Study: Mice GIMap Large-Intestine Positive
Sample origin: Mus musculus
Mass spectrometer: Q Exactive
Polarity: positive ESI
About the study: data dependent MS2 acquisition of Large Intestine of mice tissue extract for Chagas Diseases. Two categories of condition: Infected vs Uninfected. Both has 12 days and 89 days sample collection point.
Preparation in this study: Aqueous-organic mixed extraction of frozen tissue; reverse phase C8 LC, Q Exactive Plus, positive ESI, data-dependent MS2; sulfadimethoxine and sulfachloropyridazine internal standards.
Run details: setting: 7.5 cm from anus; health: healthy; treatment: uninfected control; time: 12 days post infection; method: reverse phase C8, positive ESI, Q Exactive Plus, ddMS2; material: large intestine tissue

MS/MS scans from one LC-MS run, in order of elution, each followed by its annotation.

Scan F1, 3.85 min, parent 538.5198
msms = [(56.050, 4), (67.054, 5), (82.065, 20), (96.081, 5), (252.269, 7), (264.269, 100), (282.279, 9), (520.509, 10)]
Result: Lipid: Cer 18:1;O2/16:0 (C34H67NO3, [M+H]+).
Peaks: 56.050 C3H6N+; 67.054 C5H7+; 82.065 C5H8N+; 96.081 C6H10N+; 252.269 C17H34N+; 264.269 C18H34N+; 282.279 C18H36NO+; 520.509 C34H66NO2+

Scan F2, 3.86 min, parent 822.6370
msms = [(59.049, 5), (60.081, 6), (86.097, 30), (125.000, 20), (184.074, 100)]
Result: Level 3: PC O-40:5 | C48H88NO7P | [M+H]+.
Peaks: 59.049 C3H7O+; 60.081 C3H10N+; 86.097 C5H12N+; 125.000 C2H6O4P+; 184.074 C5H15NO4P+

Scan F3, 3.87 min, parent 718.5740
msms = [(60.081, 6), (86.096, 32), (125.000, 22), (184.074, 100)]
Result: [M+H]+ of PC O-32:1, C40H80NO7P (rule-based lipid annotation).
Peaks: 60.081 C3H10N+; 86.096 C5H12N+; 125.000 C2H6O4P+; 184.074 C5H15NO4P+
